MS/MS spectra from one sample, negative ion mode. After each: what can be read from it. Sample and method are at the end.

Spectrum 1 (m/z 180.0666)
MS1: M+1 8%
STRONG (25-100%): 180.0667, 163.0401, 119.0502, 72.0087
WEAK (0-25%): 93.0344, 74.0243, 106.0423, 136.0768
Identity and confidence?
Level 2: Tyrosine | C9H11NO3 | [M-H]- | NC(Cc1ccc(O)cc1)C(=O)O. Belongs to Organic acids and derivatives > Carboxylic acids and derivatives. Eluted at 15.7 min.
Fragment ions: 72.0087 = C2H2NO2- | 74.0243 = C2H4NO2- glycinate | 93.0344 = C6H5O- (C3H5NO2 lost) | 119.0502 = C8H7O- (CH3NO2 lost) | 136.0768 = C8H10NO- (CO2 lost) | 163.0401 = C9H7O3- (NH3 lost) | 180.0667 = C9H10NO3- (precursor)

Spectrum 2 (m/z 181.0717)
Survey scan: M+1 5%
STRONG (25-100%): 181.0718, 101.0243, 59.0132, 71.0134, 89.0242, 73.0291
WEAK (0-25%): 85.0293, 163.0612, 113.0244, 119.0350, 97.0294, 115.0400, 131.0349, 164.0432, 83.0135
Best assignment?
Level 3: C6H14O6 | [M-H]- | Mannitol or isomer | OCC(O)C(O)C(O)C(O)CO. (Organic oxygen compounds > Organooxygen compounds). Eluted at 15.9 min.
Fragment ions: 59.0132 = C2H3O2- | 71.0134 = C3H3O2- | 73.0291 = C3H5O2- | 83.0135 = C4H3O2- (C2H10O4 lost) | 85.0293 = C4H5O2- (C2H8O4 lost) | 89.0242 = C3H5O3- (C3H8O3 lost) | 97.0294 = C5H5O2- (CH8O4 lost) | 101.0243 = C4H5O3- (C2H8O3 lost) | 113.0244 = C5H5O3- (CH8O3 lost) | 115.0400 = C5H7O3- (CH6O3 lost) | 119.0350 = C4H7O4- (C2H6O2 lost) | 131.0349 = C5H7O4- (CH6O2 lost) | 163.0612 = C6H11O5- (H2O lost) | 181.0718 = C6H13O6- (precursor)

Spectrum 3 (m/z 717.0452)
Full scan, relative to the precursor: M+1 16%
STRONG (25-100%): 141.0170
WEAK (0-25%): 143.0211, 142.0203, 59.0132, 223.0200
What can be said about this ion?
Not annotated. Eluted at 16.2 min.

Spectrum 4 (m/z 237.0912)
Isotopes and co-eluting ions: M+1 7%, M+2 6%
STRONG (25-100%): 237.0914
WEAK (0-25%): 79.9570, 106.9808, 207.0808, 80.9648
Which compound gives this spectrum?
Best structure, with high confidence: 4-(2-Hydroxyethyl)-1-piperazineethanesulfonic acid, O=S(=O)(O)CCN1CCN(CCO)CC1 (C8H18N2O4S, [M-H]-). Likely class: Diazinanes. Eluted at 16.2 min.
Fragment ions: 80.9648 = HO3S- | 106.9808 = C2H3O3S- | 207.0808 = C7H15N2O3S- (CH2O lost) | 237.0914 = C8H17N2O4S- (precursor)
Candidates for C8H18N2O4S [M-H]-, with the chance of each: 4-(2-Hydroxyethyl)-1-piperazineethanesulfonic acid, O=S(=O)(O)CCN1CCN(CCO)CC1 0.93 | something else 0.07

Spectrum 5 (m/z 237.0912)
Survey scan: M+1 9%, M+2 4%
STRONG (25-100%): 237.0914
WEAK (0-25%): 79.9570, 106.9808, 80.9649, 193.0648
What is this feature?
Best structure, with high confidence: 4-(2-Hydroxyethyl)-1-piperazineethanesulfonic acid, O=S(=O)(O)CCN1CCN(CCO)CC1 (C8H18N2O4S, [M-H]-). Likely class: Diazinanes. Eluted at 16.5 min.
Fragment ions: 80.9649 = HO3S- | 106.9808 = C2H3O3S- | 193.0648 = C6H13N2O3S- (C2H4O lost) | 237.0914 = C8H17N2O4S- (precursor)
Candidates for C8H18N2O4S [M-H]-, with the chance of each: 4-(2-Hydroxyethyl)-1-piperazineethanesulfonic acid, O=S(=O)(O)CCN1CCN(CCO)CC1 0.93 | something else 0.07

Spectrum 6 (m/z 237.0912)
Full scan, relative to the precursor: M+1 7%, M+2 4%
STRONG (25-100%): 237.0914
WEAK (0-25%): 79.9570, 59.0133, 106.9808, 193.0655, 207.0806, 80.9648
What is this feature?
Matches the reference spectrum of 4-(2-Hydroxyethyl)-1-piperazineethanesulfonic acid. Formula C8H18N2O4S, ion [M-H]-, structure O=S(=O)([O-])CCN1CC[NH+](CCO)CC1. Class: Organoheterocyclic compounds / Diazinanes. Eluted at 16.6 min.
Fragment ions: 80.9648 = HO3S- | 106.9808 = C2H3O3S- | 193.0655 = C6H13N2O3S- (C2H4O lost) | 207.0806 = C7H15N2O3S- (CH2O lost) | 237.0914 = C8H17N2O4S- (precursor)

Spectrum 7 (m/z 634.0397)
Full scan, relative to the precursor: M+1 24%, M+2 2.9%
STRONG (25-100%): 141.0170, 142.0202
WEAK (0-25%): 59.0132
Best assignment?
Unassigned. Eluted at 16.6 min.

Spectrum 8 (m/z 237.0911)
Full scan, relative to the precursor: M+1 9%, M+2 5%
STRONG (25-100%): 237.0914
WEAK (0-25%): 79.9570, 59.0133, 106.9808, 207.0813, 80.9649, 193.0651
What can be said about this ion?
Level 2: 4-(2-Hydroxyethyl)-1-piperazineethanesulfonic acid | C8H18N2O4S | [M-H]- | O=S(=O)([O-])CCN1CC[NH+](CCO)CC1. Compound class: Organoheterocyclic compounds / Diazinanes. Eluted at 16.7 min.
Fragment ions: 80.9649 = HO3S- | 106.9808 = C2H3O3S- | 193.0651 = C6H13N2O3S- (C2H4O lost) | 207.0813 = C7H15N2O3S- (CH2O lost) | 237.0914 = C8H17N2O4S- (precursor)

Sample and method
Organism: Mus musculus
Instrument: Thermo Exactive Plus Orbitrap
Run details: method: HILIC, negative mode; treatment: cystine starvation plus LPS; time: 9 h; material: bone marrow-derived macrophages; genotype: wild type; chromatography: HILIC; XBridge BEH Amide (150 x 2.1mm, 2.5um)
Study: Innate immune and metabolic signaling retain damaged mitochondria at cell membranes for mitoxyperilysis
